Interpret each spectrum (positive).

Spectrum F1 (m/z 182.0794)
(84.037,144)
(91.035,105)
(91.049,209)
(119.045,893)
(120.038,114)
(123.040,2173)
(124.044,112)
(136.072,9878)
(137.076,400)
(147.041,1182)
(165.052,10000) = C9H9O3+ (loss of NH3)
(166.056,230)
(182.079,5464) = C9H12NO3+ precursor
-> Putatively Tyrosine (C9H11NO3, [M+H]+): NC(Cc1ccc(O)cc1)C(=O)O. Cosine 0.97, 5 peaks. It comes off at 19 s.

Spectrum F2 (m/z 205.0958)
(118.061,413)
(132.074,240)
(143.070,108)
(144.075,698)
(146.056,1974)
(159.092,395) = C10H11N2+ (loss of CH2O2)
(188.069,10000) = C11H10NO2+ (loss of NH3)
(189.070,598)
(205.096,1063) = C11H13N2O2+ precursor
-> [M+H]+, C11H12N2O2, c1[nH]c2ccccc2c1CC(N)C(=O)O, Tryptophan [level 2] Alternative with the same formula: O=C(O)CNCc1c[nH]c2ccccc12. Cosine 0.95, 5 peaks. It comes off at 73 s.

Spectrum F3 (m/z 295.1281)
(83.044,618)
(84.044,636) = C4H6NO+
(120.077,5161)
(121.080,565)
(130.042,1643)
(131.044,883) = C4H7N2O3+
(132.099,477)
(136.073,1678)
(139.049,459) = C6H7N2O2+
(146.059,565) = C9H8NO+
(149.059,1255) = C9H9O2+ from *C(Cc1ccccc1)C(=O)O
(156.076,548)
(166.085,10000) = C9H12NO2+ from *NC(Cc1ccccc1)C(=O)O
(167.085,1149) = C13H11+
(171.114,495) = C13H15+
(184.080,477)
(186.078,831)
(219.066,424) = C12H11O4+ (loss of C2H8N2O)
(232.095,3232) = C13H14NO3+ (loss of CH5NO2)
(233.099,831)
(250.088,424)
(252.061,459)
(267.045,689)
(278.099,2156) = C14H16NO5+ (loss of NH3)
(278.130,689)
(279.977,495)
(285.212,724)
(295.130,6201) = C14H19N2O5+ precursor
-> C14H18N2O5, seen as [M+H]+; assigned to Glutamylphenylalanine, NC(CCC(=O)NC(Cc1ccccc1)C(=O)O)C(=O)O. Class: Carboxylic acids and derivatives. Estimated probability 1.00. It comes off at 123 s.
Chance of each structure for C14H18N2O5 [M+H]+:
  1.00 Glutamylphenylalanine, NC(CCC(=O)NC(Cc1ccccc1)C(=O)O)C(=O)O
  0.00 something else

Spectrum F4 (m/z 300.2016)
(89.054,2046)
(97.013,270)
(104.034,214)
(133.082,4250)
(137.055,500)
(148.067,214)
(151.096,246)
(156.155,230)
(161.105,214)
(170.030,278)
(177.109,1594)
(178.108,238)
(195.120,531) = C8H19O5+
(197.086,230)
(225.131,301)
(239.094,270)
(243.018,309)
(251.123,230)
(262.031,222)
(275.070,222)
(280.169,230)
(281.133,222)
(283.175,10000) = C12H27O7+ (loss of NH3)
(284.177,1506)
(285.196,230)
(298.134,278)
(298.177,230)
(300.203,365) = C12H30NO7+ precursor
-> Composition C12H30NO7+; not identified further. This ion alone may not settle the call. Estimated probability 0.91. It comes off at 130 s.

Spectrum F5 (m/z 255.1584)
(85.056,1383)
(93.068,1009) = C7H9+
(95.079,1383)
(95.094,1066)
(97.057,2219)
(99.041,2075)
(107.081,3574)
(108.086,1066)
(115.037,2046) = C5H7O3+
(117.067,1412)
(123.073,1153)
(137.091,1153)
(141.053,1844) = C7H9O3+
(148.128,1066)
(161.084,951)
(166.128,980)
(177.091,2133) = C11H13O2+ (loss of C3H10O2)
(180.086,1902)
(191.143,1124) = C13H19O+ (loss of CH2O2 + H2O)
(193.122,1095) = C12H17O2+ (loss of C2H6O2)
(196.132,1239)
(201.125,2277) = C14H17O+ (loss of 3 H2O)
(207.053,951)
(209.044,1038)
(211.266,1009)
(219.138,4639) = C14H19O2+ (loss of 2 H2O)
(237.146,10000) = C14H21O3+ (loss of H2O)
(238.147,1556)
-> Composition C14H23O4+; not identified further. Estimated probability 0.91. It comes off at 134 s.

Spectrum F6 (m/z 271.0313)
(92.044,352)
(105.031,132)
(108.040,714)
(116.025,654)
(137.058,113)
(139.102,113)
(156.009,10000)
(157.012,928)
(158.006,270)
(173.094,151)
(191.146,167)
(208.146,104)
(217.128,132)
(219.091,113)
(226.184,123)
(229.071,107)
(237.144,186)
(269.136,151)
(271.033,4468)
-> Putatively sulfamethizole (C9H10N4O2S2, [M+H]+): Cc1nnc(NS(=O)(=O)c2ccc(N)cc2)s1 A positional isomer or stereoisomer could give the same spectrum. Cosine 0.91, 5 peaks. It comes off at 143 s.

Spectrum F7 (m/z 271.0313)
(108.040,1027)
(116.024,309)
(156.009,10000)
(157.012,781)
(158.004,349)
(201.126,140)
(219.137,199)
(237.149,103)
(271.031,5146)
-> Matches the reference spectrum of sulfamethizole. Formula C9H10N4O2S2, ion [M+H]+, structure Cc1nnc(NS(=O)(=O)c2ccc(N)cc2)s1. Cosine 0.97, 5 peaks. It comes off at 145 s.

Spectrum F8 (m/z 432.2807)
(89.055,2318)
(89.125,130)
(117.088,159)
(131.068,349)
(133.081,3953)
(134.087,444)
(163.037,136)
(174.065,209)
(175.095,140)
(177.110,2201) = C8H17O4+
(178.115,203)
(217.085,365)
(221.136,419) = C10H21O5+
(222.141,133)
(233.076,317)
(239.151,174)
(265.180,276)
(283.174,231)
(309.192,295)
(327.199,482) = C14H31O8+
(346.118,140)
(353.219,124)
(371.228,501) = C16H35O9+ (loss of C2H7NO)
(415.172,133)
(415.254,10000) = C18H39O10+ (loss of NH3)
(416.257,1322)
(417.265,384)
(432.278,1995) = C18H42NO10+ precursor
-> Composition C18H42NO10+; not identified further. This ion alone may not settle the call. Estimated probability 0.92. It comes off at 146 s.

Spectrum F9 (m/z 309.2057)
(93.065,651)
(97.061,812)
(108.088,344)
(123.079,1010) = C8H11O+
(133.103,556)
(135.079,366) = C9H11O+
(145.100,344) = C11H13+
(147.114,505)
(151.073,380) = C9H11O2+
(152.081,388)
(157.094,329)
(161.091,388)
(163.110,278) = C11H15O+
(171.116,285)
(175.111,541) = C12H15O+
(189.125,593) = C13H17O+
(209.120,519)
(211.170,278) = C13H23O2+ (loss of C5H6O2)
(231.175,446) = C16H23O+ (loss of C2H6O3)
(247.207,760) = C17H27O+ (loss of CH2O3)
(249.183,1442) = C16H25O2+ (loss of C2H4O2)
(255.169,285)
(273.184,688) = C18H25O2+ (loss of 2 H2O)
(291.196,1624) = C18H27O3+ (loss of H2O)
(292.199,402)
(293.143,366)
(307.119,541)
(309.207,10000) = C18H29O4+ precursor
-> Composition C18H29O4+; not identified further. Estimated probability 0.98. It comes off at 149 s.

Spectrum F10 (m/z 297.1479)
(133.062,642)
(181.058,555)
(182.095,555)
(183.076,847)
(194.081,613)
(199.076,876) = C13H11O2+ (loss of C6H10O)
(205.067,876)
(211.078,2058)
(219.079,598) = C16H11O+ (loss of C3H10O2)
(220.078,759)
(223.075,1796) = C15H11O2+ (loss of C4H10O)
(225.091,876) = C15H13O2+ (loss of C4H8O)
(237.090,5679) = C16H13O2+ (loss of C3H8O)
(238.098,1475)
(245.028,832)
(251.096,861)
(260.123,759)
(261.130,2219)
(262.128,686)
(265.119,569) = C18H17O2+ (loss of CH4O)
(277.123,1620)
(278.129,1095)
(279.138,10000) = C19H19O2+ (loss of H2O)
(280.136,627)
(281.130,642)
(285.062,686)
(295.152,3401)
(297.146,3459) = C19H21O3+ precursor
-> Composition C19H21O3+; not identified further. Estimated probability 0.93. It comes off at 156 s.

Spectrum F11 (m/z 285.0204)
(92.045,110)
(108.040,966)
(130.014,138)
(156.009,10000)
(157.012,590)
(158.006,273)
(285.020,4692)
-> C10H9ClN4O2S, seen as [M+H]+; assigned to Sulfachloropyridazine, Nc1ccc(S(=O)(=O)Nc2ccc(Cl)nn2)cc1. Estimated probability 0.91. It comes off at 156 s.
Chance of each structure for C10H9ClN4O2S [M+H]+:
  0.91 Sulfachloropyridazine, Nc1ccc(S(=O)(=O)Nc2ccc(Cl)nn2)cc1
  0.04 Sulfaclozine, Nc1ccc(S(=O)(=O)Nc2cncc(Cl)n2)cc1
  0.05 something else

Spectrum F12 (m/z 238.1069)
(100.985,115)
(105.028,132)
(111.040,313)
(120.077,9268)
(121.080,1126)
(123.074,148)
(131.047,346)
(131.084,148)
(148.073,192)
(157.019,126)
(163.039,176)
(163.065,368)
(166.084,2820) = C9H12NO2+ (loss of C3H4O2)
(168.088,137)
(177.122,253)
(179.065,159)
(192.100,10000) = C11H14NO2+ (loss of CH2O2)
(192.972,176)
(193.103,1472)
(194.101,137)
(200.089,181)
(219.067,192)
(219.104,137)
(219.135,181)
(220.102,330)
(221.102,341)
(221.151,121)
(238.107,1610) = C12H16NO4+ precursor
-> Composition C12H16NO4+; not identified further. Estimated probability 1.00. It comes off at 157 s.

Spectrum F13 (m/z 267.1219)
(129.067,158)
(131.085,122) = C10H11+
(141.062,114)
(143.082,128)
(157.064,172)
(159.077,537)
(161.092,215)
(170.073,199)
(171.082,136)
(175.073,168)
(187.073,848) = C12H11O2+ (loss of C2H8O3)
(188.078,197)
(189.088,292) = C12H13O2+ (loss of C2H6O3)
(192.072,114)
(193.049,114) = C10H9O4+ (loss of C4H10O)
(193.085,122)
(204.074,647)
(207.104,112)
(216.075,168)
(219.099,272) = C13H15O3+ (loss of CH4O2)
(221.115,217) = C13H17O3+ (loss of CH2O2)
(231.101,260) = C14H15O3+ (loss of 2 H2O)
(232.105,177)
(237.111,203)
(249.065,120)
(249.112,10000) = C14H17O4+ (loss of H2O)
(250.115,2124)
(251.113,132)
-> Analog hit: Citrinin | CC1=c2c(C)c(O)c(C(=O)O)c(O)c2=COC1C | [M+H]+ | delta +16.0313 | +CH4. Ion C14H19O5+, neutral C14H18O5. The link is tentative. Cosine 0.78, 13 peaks. It comes off at 159 s.

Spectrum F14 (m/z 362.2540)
(76.033,834)
(81.063,181)
(95.080,398)
(109.095,275)
(121.096,145)
(123.113,261)
(133.099,158)
(135.114,140)
(139.110,208)
(145.097,140)
(163.073,352)
(205.195,148)
(214.144,188)
(215.178,440) = C16H23+
(230.139,177)
(233.190,1399) = C16H25O+
(234.191,168)
(251.200,3958) = C16H27O2+
(252.204,388)
(269.212,382)
(280.227,624) = C17H30NO2+ (loss of CH6O4)
(308.222,2747) = C18H30NO3+ (loss of 3 H2O)
(309.224,664)
(326.232,10000) = C18H32NO4+ (loss of 2 H2O)
(327.236,1666)
(328.243,135)
(344.241,801) = C18H34NO5+ (loss of H2O)
(362.254,442) = C18H36NO6+ precursor
-> Ion C18H36NO6+, likely [M+H]+ of C18H35NO6; structure open. Estimated probability 0.99. It comes off at 170 s.
Chance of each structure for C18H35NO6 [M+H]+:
  0.17 O=C(O)CNC(=O)CCCCCCCC(O)C(O)CCCCCCO (in silico)
  0.83 something else

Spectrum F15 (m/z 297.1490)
(107.044,602)
(117.065,151)
(119.044,287)
(121.059,192)
(129.065,218)
(131.045,229)
(133.062,861)
(134.064,145)
(135.041,1213)
(137.058,1481) = C8H9O2+
(138.058,162)
(144.089,432)
(145.094,176)
(147.081,168) = C10H11O+
(158.073,193)
(159.079,198) = C11H11O+
(161.095,159) = C11H13O+
(185.095,339) = C13H13O+
(225.090,1985) = C15H13O2+ (loss of C4H8O)
(226.092,440)
(227.105,449) = C15H15O2+ (loss of C4H6O)
(249.090,134) = C17H13O2+ (loss of C2H8O)
(253.122,745) = C17H17O2+ (loss of C2H4O)
(254.127,155)
(279.138,1678) = C19H19O2+ (loss of H2O)
(280.143,556)
(295.157,311)
(297.150,10000) = C19H21O3+ precursor
-> Composition C19H21O3+; not identified further. Estimated probability 1.00. It comes off at 185 s.

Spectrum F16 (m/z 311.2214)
(81.064,1534)
(95.080,2042)
(109.097,1434)
(121.097,2625)
(133.097,2595)
(135.113,2507)
(137.093,826)
(147.113,2281)
(149.129,1747)
(151.108,939)
(159.115,965) = C12H15+
(161.093,830)
(161.129,991)
(175.144,900)
(193.120,1156) = C12H17O2+
(199.145,922) = C15H19+
(215.178,2976) = C16H23+ (loss of C2H8O4)
(231.209,969) = C17H27+ (loss of CH4O4)
(233.188,2698) = C16H25O+ (loss of C2H6O3)
(249.223,1017) = C17H29O+ (loss of CH2O3)
(251.200,6069) = C16H27O2+ (loss of C2H4O2)
(252.204,1677)
(257.186,1226)
(275.198,7090) = C18H27O2+ (loss of 2 H2O)
(276.202,1774)
(293.211,10000) = C18H29O3+ (loss of H2O)
(294.216,2025)
(311.223,1969) = C18H31O4+ precursor
-> Composition C18H31O4+; not identified further. Estimated probability 0.99. It comes off at 189 s.

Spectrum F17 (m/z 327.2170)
(95.079,3125)
(99.076,2039)
(107.081,2886)
(121.097,3333)
(123.077,9341)
(125.094,2390) = C8H13O+
(131.082,2086)
(133.098,1943)
(145.098,3115)
(149.093,3982)
(151.073,10000) = C9H11O2+
(161.093,3667)
(163.109,2247)
(169.085,2277) = C9H13O3+
(171.115,3066) = C13H15+
(187.095,2400) = C9H15O4+
(213.164,2039) = C16H21+
(231.172,2761) = C16H23O+ (loss of C2H8O4)
(245.189,3132) = C17H25O+ (loss of CH6O4)
(247.206,2333) = C17H27O+ (loss of CH4O4)
(249.184,4248) = C16H25O2+ (loss of C2H6O3)
(255.174,2866) = C18H23O+ (loss of H8O4)
(273.184,8896) = C18H25O2+ (loss of 3 H2O)
(274.189,2104)
(291.195,8125) = C18H27O3+ (loss of 2 H2O)
(292.198,2544)
(309.207,7734) = C18H29O4+ (loss of H2O)
(327.219,1886) = C18H31O5+ precursor
-> Composition C18H31O5+; not identified further. Estimated probability 0.93. It comes off at 192 s.

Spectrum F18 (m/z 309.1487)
(123.075,410)
(131.083,281)
(133.098,270)
(147.117,222)
(165.083,259)
(173.130,249)
(180.084,249)
(194.073,276)
(195.082,265)
(209.094,276)
(211.077,303)
(219.081,811) = C16H11O+ (loss of C4H10O2)
(225.091,703) = C15H13O2+ (loss of C5H8O)
(226.087,238)
(236.080,448)
(237.088,459) = C16H13O2+ (loss of C4H8O)
(251.106,10000) = C17H15O2+ (loss of C3H6O)
(252.110,2708)
(267.103,621) = C17H15O3+ (loss of C3H6)
(267.138,524) = C18H19O2+ (loss of C2H2O)
(275.199,373)
(276.113,313)
(291.139,238)
(291.194,470)
(293.212,276)
(307.158,238)
(307.187,1042)
(309.153,2722)
-> Composition C20H21O3+; not identified further. Estimated probability 0.98. It comes off at 200 s.

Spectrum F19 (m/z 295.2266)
(81.061,765)
(93.064,1037)
(95.084,670) = C7H11+
(109.098,1547)
(117.067,606)
(119.087,542) = C9H11+
(123.074,622)
(137.092,1244)
(139.113,606)
(147.117,1372) = C11H15+
(151.113,1562)
(153.128,526) = C10H17O+
(179.142,1021) = C12H19O+
(189.111,1388)
(195.100,590) = C11H15O3+
(221.150,702)
(241.085,798)
(249.177,606)
(250.223,542)
(253.084,845)
(258.192,686)
(259.209,734)
(277.136,654)
(277.217,10000) = C18H29O2+ (loss of H2O)
(278.218,1978)
(279.182,702)
(285.127,558)
(295.227,5469) = C18H31O3+ precursor
-> Composition C18H31O3+; not identified further. Estimated probability 0.98. It comes off at 204 s.

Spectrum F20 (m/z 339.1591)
(179.082,126)
(190.076,152)
(208.088,170)
(219.077,245)
(220.086,204)
(221.093,172)
(223.073,130)
(229.084,125)
(236.080,476)
(238.097,139)
(243.102,279)
(249.089,165)
(250.098,213)
(251.103,270)
(255.099,457) = C16H15O3+ (loss of C5H8O)
(266.093,218)
(267.100,508) = C17H15O3+ (loss of C4H8O)
(268.107,157)
(281.117,10000) = C18H17O3+ (loss of C3H6O)
(282.121,1610)
(290.130,131)
(293.116,164)
(297.110,206)
(297.148,814) = C19H21O3+ (loss of C2H2O)
(298.152,132)
(321.150,260)
(337.105,2338)
(339.158,4062) = C21H23O4+ precursor
-> Composition C21H23O4+; not identified further. Estimated probability 0.99. It comes off at 207 s.

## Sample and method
Source: Homo sapiens
Acquired on: maXis
Study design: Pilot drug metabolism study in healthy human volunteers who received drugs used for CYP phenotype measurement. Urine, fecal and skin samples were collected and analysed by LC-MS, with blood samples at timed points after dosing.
Material: skin
Clinical group: healthy
Dataset: DrugMetabolism
Tags: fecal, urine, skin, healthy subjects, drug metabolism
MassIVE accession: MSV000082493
